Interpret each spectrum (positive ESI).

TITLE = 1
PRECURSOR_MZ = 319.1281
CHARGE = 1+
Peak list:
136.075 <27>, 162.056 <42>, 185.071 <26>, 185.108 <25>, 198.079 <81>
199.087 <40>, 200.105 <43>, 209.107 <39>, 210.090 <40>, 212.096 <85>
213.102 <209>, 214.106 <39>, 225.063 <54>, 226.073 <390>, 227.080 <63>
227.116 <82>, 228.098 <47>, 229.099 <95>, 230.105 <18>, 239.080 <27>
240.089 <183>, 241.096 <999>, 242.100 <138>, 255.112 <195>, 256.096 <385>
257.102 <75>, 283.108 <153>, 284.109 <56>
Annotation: C16H19N2O5+; most likely C16H18N2O5 as [M+H]+. No structure assigned. Estimated probability 0.94. Observed at 199 s.
Structure candidates for C16H18N2O5 [M+H]+, most likely first: C=CC1=C(C)C(O)(C=C2NC(=O)C(CCC(=O)O)=C2C)NC1=O 0.10; C=CC1=C(C)C(=O)NC1(O)C=C1NC(=O)C(CCC(=O)O)=C1C 0.08; C=CC1=C(C)C(=O)NC1=CC1(O)NC(=O)C(CCC(=O)O)=C1C 0.05; none of these 0.77
Fragment ions: 283.108: C16H15N2O3+ (loss of 2 H2O); 256.096: C15H14NO3+ (loss of CH5NO2); 255.112: C15H15N2O2+ (loss of CH2O2 + H2O); 241.096: C14H13N2O2+ (loss of C2H6O3); 240.089: C14H12N2O2+•; 227.116: C14H15N2O+ (loss of C2H4O4); 227.080: C13H11N2O2+ (loss of C3H8O3); 226.073: C13H10N2O2+•; 213.102: C13H13N2O+; 210.090: C14H12NO+

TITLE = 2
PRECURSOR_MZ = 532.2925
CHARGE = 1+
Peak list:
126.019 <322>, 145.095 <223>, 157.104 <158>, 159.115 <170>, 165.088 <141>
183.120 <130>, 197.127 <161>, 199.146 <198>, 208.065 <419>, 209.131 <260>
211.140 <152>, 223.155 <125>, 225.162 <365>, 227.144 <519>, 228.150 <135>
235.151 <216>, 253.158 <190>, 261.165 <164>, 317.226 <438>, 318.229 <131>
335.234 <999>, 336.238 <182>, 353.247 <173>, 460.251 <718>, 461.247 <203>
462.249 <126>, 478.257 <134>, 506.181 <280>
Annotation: C26H46NO8S+; most likely C26H45NO8S as [M+H]+. No structure assigned. Likely class: Steroids and steroid derivatives. Estimated probability 0.95. Observed at 214 s.
Structure candidates for C26H45NO8S [M+H]+, most likely first: CC(CCC(=O)NCCS(=O)(=O)O)C1CCC2(O)C3C(O)CC4CC(O)CC(O)C4(C)C3CCC12C 0.04; CC(CCC(=O)NCCS(=O)(=O)O)C1CCC2C3C(O)C(O)C4CC(O)CCC4(C)C3CC(O)C12C (in silico) 0.03; CC(CCC(=O)NCCS(=O)(=O)O)C1CCC2C3C(O)CC4CC(O)CC(O)C4(C)C3CC(O)C12C (in silico) 0.03; none of these 0.90
Fragment ions: 462.249: C22H40NO7S+ (loss of C4H6O); 460.251: C26H38NO4S+ (loss of H8O4); 353.247: C24H33O2+; 335.234: C24H31O+; 317.226: C24H29+; 253.158: C18H21O+; 235.151: C15H23S+; 227.144: C13H23OS+; 225.162: C17H21+; 223.155: C10H23O5+; 209.131: C16H17+; 208.065: C7H14NO4S+; 199.146: C15H19+; 183.120: C11H19S+; 159.115: C12H15+; 157.104: C9H17S+; 126.019: C5H4NO3+

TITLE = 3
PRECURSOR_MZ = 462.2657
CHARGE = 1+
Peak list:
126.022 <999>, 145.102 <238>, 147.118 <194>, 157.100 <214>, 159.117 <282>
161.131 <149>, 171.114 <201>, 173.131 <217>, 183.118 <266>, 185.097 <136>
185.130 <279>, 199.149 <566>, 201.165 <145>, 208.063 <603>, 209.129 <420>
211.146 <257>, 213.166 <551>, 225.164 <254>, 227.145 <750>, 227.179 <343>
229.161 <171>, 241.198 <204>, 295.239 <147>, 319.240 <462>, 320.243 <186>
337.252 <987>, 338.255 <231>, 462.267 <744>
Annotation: Level 3: related to the [M+H-2H2O]+ ion of Taurodeoxycholic acid, CC(CCC(=O)NCCS(=O)(=O)O)C1CCC2C3CCC4CC(O)CCC4(C)C3CC(O)C12C, with -H2 (-2.0157 Da). Ion formula C26H40NO4S+. Treat the relationship as a lead only. Observed at 233 s.
Fragment ions: 462.267: precursor; 337.252: C24H33O+; 319.240: C24H31+; 241.198: C15H29S+; 229.161: C13H25OS+; 227.179: C17H23+; 227.145: C13H23OS+; 225.164: C17H21+; 213.166: C13H25S+; 208.063: C7H14NO4S+; 199.149: C15H19+; 159.117: C12H15+; 157.100: C12H13+; 126.022: C2H8NO3S+

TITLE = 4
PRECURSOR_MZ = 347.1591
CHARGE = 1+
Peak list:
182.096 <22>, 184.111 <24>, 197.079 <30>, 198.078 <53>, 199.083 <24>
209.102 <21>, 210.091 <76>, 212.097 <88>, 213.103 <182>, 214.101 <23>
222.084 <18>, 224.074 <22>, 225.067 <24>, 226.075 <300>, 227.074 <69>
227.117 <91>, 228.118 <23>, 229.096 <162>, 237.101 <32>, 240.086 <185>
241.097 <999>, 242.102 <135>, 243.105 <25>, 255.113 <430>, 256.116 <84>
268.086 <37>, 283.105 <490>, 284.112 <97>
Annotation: C18H23N2O5+; most likely C18H22N2O5 as [M+H]+. No structure assigned. Estimated probability 0.95. Observed at 249 s.
Fragment ions: 283.105: C16H15N2O3+ (loss of C2H8O2); 255.113: C15H15N2O2+ (loss of C3H8O3); 241.097: C14H13N2O2+; 240.086: C11H14NO5+; 229.096: C13H13N2O2+; 227.117: C14H15N2O+; 213.103: C13H13N2O+; 210.091: C14H12NO+

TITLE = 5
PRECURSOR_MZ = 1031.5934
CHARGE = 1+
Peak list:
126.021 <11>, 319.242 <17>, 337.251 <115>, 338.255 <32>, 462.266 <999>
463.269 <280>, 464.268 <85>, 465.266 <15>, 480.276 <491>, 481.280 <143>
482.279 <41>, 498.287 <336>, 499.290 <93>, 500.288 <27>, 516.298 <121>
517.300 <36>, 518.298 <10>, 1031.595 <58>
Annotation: Composition C52H91N2O14S2+; not identified further. Estimated probability 1.00. Observed at 258 s.

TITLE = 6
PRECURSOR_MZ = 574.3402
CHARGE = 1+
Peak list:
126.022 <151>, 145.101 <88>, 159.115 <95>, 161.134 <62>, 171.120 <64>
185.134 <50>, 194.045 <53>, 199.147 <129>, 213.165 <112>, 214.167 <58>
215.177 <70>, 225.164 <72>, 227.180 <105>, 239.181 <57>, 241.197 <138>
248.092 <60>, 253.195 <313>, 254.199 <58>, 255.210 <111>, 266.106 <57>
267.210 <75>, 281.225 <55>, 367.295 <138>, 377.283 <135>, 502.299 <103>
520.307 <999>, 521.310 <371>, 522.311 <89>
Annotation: [M+H]+ of C29H51NO8S; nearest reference CC(CCC(O)C(C)C(=O)NCCS(=O)(=O)O)C1CCC2C3C(O)CC4CC(O)CCC4(C)C3CC(O)C12C, or a close isomer. Observed at 279 s.
Fragment ions: 520.307: C29H46NO5S+ (loss of 3 H2O); 502.299: C29H44NO4S+ (loss of H8O4); 377.283: C27H37O+; 281.225: C21H29+; 267.210: C20H27+; 255.210: C19H27+; 253.195: C19H25+; 248.092: C13H14NO4+; 241.197: C15H29S+; 239.181: C15H27S+; 227.180: C17H23+; 225.164: C17H21+; 213.165: C16H21+; 199.147: C15H19+; 171.120: C10H19S+; 145.101: C11H13+; 126.022: C2H8NO3S+

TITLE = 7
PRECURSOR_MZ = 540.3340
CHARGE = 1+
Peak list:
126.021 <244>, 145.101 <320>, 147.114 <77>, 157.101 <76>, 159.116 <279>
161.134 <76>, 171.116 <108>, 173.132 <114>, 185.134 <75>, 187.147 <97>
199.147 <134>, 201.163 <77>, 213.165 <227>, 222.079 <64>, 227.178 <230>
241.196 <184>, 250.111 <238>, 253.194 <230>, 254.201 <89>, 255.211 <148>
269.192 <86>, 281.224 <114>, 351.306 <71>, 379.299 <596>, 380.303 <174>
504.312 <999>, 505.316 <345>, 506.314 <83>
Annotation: Composition C29H50NO6S+; not identified further. Likely class: Steroids and steroid derivatives. Estimated probability 0.99. Observed at 292 s.
Fragment ions: 504.312: C29H46NO4S+ (loss of 2 H2O); 281.224: C21H29+; 269.192: C16H29OS+; 255.211: C19H27+; 253.194: C19H25+; 250.111: C10H20NO4S+; 241.196: C18H25+; 227.178: C17H23+; 222.079: C8H16NO4S+; 213.165: C13H25S+; 201.163: C15H21+; 199.147: C15H19+; 187.147: C14H19+; 185.134: C11H21S+; 173.132: C13H17+; 171.116: C13H15+; 159.116: C12H15+; 157.101: C12H13+; 145.101: C11H13+; 126.021: C2H8NO3S+

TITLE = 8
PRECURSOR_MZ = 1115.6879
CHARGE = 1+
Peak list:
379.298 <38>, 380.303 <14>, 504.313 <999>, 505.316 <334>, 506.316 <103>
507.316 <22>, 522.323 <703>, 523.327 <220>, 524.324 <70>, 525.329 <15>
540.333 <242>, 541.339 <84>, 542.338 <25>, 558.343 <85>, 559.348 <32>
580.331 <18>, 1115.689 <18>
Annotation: Composition C58H103N2O14S2+; not identified further. Likely class: Steroids and steroid derivatives. Estimated probability 0.93. Observed at 294 s.
Structure candidates for C29H51NO7S [2M+H]+, most likely first: CC(CCCC(C)C1CCC2C3C(O)CC4CC(O)CCC4(C)C3CC(O)C12C)C(=O)NCCS(=O)(=O)O 0.30; CC(CCCC(C)C1CCC2C3C(O)CC4CC(O)CC(O)C4(C)C3CCC12C)C(=O)NCCS(=O)(=O)O 0.04; none of these 0.66

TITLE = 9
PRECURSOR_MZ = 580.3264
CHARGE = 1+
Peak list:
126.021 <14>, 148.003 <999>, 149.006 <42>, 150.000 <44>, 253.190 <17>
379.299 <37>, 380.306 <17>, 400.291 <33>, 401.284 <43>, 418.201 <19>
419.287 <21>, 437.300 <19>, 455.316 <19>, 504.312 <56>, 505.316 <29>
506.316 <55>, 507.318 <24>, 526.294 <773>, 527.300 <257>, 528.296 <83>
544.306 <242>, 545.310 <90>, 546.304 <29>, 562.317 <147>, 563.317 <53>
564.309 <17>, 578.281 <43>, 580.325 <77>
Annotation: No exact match. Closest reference: (((3a,7a,14a)-3,7,14-trihydroxy-24-oxocholan-24-yl)amino)ethanesulfonic acid, CC(CCC(=O)NCCS(=O)(=O)O)C1CCC2(O)C3C(O)CC4CC(O)CCC4(C)C3CCC12C ([M+Na]+ 538.2809), shifted by +42.0470 (+C3H6). Formula C29H51NO7S, [M+Na]+. The link is tentative. Observed at 294 s.
Fragment ions: 580.325: precursor; 562.317: C29H49NNaO6S+ (loss of H2O); 506.316: C25H48NO7S+ (loss of C4H3Na); 126.021: C2H8NO3S+

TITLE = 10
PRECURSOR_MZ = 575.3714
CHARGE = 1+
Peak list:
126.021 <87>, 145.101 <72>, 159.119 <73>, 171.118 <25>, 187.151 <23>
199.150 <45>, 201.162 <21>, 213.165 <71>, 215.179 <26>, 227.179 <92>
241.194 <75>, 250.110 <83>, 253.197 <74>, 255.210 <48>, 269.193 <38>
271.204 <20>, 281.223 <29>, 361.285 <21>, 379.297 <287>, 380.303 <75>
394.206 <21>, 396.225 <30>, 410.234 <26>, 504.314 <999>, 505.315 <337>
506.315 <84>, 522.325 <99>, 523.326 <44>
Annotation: C29H55N2O7S+; most likely C29H51NO7S as [M+NH4]+. No structure assigned. Likely class: Steroids and steroid derivatives. Estimated probability 0.98. Observed at 295 s.
Structure candidates for C29H51NO7S [M+NH4]+, most likely first: CC(CCCC(C)C1CCC2C3C(O)CC4CC(O)CCC4(C)C3CC(O)C12C)C(=O)NCCS(=O)(=O)O 0.47; none of these 0.53
Fragment ions: 522.325: C29H48NO5S+ (loss of 2 H2O + NH3); 504.314: C29H46NO4S+ (loss of H9NO3); 255.210: C19H27+; 253.197: C16H29S+; 250.110: C10H20NO4S+; 241.194: C18H25+; 227.179: C17H23+; 213.165: C13H25S+; 199.150: C12H23S+; 159.119: C9H19S+; 145.101: C11H13+

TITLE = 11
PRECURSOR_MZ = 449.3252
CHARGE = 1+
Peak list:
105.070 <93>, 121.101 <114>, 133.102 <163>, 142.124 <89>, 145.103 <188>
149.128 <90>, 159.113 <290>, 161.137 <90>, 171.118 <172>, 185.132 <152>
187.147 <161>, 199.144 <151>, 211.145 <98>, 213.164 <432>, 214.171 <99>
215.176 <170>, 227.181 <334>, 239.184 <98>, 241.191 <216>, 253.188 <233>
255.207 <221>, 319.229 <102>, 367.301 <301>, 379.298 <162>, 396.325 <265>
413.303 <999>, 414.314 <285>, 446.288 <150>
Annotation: Composition C27H45O5+; not identified further. Likely class: Steroids and steroid derivatives. Estimated probability 0.98. Observed at 314 s.
Fragment ions: 414.314: C27H42O3+•; 413.303: C27H41O3+ (loss of 2 H2O); 367.301: C26H39O+ (loss of CH6O4); 227.181: C17H23+; 213.164: C16H21+; 187.147: C14H19+; 185.132: C14H17+; 133.102: C10H13+; 121.101: C9H13+; 105.070: C8H9+

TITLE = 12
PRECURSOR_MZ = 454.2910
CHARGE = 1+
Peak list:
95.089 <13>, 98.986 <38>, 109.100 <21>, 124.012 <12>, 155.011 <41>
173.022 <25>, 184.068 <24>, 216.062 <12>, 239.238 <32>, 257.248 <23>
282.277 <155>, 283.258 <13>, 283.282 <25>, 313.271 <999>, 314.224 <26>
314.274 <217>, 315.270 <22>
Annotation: [M+H]+ of LPE 16:0, C21H44NO7P (rule-based lipid annotation). Observed at 350 s.
Fragment ions: 313.271: C19H37O3+; 282.277: C18H36NO+; 155.011: C3H8O5P+

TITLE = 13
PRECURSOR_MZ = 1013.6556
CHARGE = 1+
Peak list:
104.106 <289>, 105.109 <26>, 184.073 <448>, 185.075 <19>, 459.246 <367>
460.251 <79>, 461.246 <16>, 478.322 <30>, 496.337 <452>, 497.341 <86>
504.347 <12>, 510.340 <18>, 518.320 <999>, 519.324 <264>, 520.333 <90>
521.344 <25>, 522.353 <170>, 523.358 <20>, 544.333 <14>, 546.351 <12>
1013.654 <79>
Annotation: Composition C48H100N2NaO14P2+; not identified further. Estimated probability 0.99. Observed at 356 s.
Fragment ions: 1013.654: precursor; 104.106: C5H14NO+

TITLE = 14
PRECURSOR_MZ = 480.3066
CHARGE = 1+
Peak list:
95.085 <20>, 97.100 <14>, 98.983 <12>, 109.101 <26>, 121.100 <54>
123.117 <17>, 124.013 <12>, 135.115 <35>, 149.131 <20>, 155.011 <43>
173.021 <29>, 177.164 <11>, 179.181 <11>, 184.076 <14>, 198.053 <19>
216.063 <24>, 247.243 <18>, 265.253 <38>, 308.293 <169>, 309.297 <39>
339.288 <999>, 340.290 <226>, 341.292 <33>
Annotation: LPE 18:1, C23H46NO7P, [M+H]+; lysophosphatidylethanolamine by its class-specific fragments. Observed at 360 s.
Fragment ions: 339.288: C21H39O3+; 308.293: C20H38NO+; 155.011: C3H8O5P+; 121.100: C9H13+

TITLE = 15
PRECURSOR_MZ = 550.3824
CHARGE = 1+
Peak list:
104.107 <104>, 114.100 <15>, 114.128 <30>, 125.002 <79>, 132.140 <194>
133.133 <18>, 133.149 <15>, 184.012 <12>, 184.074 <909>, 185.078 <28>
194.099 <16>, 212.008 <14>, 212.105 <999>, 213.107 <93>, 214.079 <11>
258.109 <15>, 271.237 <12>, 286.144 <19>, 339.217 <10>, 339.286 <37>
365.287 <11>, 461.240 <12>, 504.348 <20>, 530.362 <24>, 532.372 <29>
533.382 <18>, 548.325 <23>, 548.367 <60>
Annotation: Fragments are those of a lysophosphatidylcholine. Mass fits LPC 20:1, C28H56NO7P, as [M+H]+. Observed at 375 s.
Fragment ions: 104.107: C5H14NO+

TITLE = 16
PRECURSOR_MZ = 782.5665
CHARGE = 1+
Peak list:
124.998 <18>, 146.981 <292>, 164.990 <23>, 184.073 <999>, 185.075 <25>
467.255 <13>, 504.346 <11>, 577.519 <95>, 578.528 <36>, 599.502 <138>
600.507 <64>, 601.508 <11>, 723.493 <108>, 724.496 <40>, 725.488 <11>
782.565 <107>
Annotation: Composition C42H82NNaO8P+; not identified further. Likely class: Glycerophospholipids. Estimated probability 0.97. Observed at 395 s.
Fragment ions: 782.565: precursor; 723.493: C39H73NaO8P+ (loss of C3H9N)

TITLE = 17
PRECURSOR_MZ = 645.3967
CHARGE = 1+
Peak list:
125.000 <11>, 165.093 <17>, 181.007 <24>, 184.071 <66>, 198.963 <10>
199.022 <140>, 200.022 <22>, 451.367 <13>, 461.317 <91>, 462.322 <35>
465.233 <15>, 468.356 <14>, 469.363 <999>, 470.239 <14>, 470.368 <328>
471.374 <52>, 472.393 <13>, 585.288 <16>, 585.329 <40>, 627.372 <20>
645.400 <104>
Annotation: C35H58NaO9+; most likely C35H58O9 as [M+Na]+. No structure assigned. Estimated probability 0.95. Observed at 404 s.
Fragment ions: 645.400: precursor; 469.363: C29H50NaO3+

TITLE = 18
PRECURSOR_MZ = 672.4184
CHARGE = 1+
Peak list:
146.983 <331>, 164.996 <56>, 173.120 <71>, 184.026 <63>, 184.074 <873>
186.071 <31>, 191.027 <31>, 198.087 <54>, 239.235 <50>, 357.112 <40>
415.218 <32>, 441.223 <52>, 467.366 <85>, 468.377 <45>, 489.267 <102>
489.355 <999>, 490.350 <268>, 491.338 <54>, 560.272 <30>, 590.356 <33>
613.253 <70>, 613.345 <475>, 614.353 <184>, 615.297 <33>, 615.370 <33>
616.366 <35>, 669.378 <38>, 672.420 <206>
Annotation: [M+Na]+ of PC 25:1;O, C33H64NO9P. Estimated probability 0.94. Observed at 406 s.
Fragment ions: 672.420: precursor; 613.345: C30H55NaO9P+ (loss of C3H9N); 490.350: C27H49NNaO5+; 239.235: C16H31O+

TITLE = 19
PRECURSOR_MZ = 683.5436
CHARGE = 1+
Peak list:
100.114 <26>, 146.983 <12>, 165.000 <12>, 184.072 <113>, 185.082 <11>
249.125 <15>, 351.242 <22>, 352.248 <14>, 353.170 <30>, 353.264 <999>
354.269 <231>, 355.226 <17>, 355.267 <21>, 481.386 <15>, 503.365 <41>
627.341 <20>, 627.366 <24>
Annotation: Composition C38H76NaO8+; not identified further. Estimated probability 0.95. Observed at 427 s.
Fragment ions: 353.264: C19H38NaO4+

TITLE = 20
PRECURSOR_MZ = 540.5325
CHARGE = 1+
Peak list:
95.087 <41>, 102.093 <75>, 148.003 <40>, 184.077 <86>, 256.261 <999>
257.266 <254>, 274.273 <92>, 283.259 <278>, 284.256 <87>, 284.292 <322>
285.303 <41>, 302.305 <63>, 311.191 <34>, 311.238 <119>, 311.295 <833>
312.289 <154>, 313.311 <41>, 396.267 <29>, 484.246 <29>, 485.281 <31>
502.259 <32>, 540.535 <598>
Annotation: Composition C34H70NO3+; not identified further. Estimated probability 0.99. Observed at 478 s.
Fragment ions: 540.535: precursor; 313.311: C20H41O2+; 312.289: C19H38NO2+; 311.295: C20H39O2+; 302.305: C18H40NO2+; 284.292: C18H38NO+; 284.256: C17H34NO2+; 274.273: C16H36NO2+; 256.261: C16H34NO+

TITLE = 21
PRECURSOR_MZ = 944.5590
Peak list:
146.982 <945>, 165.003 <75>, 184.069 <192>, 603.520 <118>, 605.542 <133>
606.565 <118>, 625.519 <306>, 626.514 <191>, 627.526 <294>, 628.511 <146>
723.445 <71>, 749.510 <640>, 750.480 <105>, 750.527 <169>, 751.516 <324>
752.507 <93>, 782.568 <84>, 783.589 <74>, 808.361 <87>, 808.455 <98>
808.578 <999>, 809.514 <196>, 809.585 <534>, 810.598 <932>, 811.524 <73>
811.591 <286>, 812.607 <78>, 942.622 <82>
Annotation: Not annotated. Observed at 522 s.

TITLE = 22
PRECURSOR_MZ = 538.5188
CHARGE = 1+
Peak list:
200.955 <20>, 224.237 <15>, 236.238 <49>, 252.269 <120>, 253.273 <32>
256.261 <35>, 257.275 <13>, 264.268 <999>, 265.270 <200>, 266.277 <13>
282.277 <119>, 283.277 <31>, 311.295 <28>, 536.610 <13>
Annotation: Level 3: Cer 18:1;O2/16:0 | C34H67NO3 | [M+H]+. Observed at 565 s.
Fragment ions: 282.277: C18H36NO+; 264.268: C18H34N+; 252.269: C17H34N+; 236.238: C16H30N+

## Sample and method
Source given for the study: animalia
Mass spectrometer: maXis
Preparation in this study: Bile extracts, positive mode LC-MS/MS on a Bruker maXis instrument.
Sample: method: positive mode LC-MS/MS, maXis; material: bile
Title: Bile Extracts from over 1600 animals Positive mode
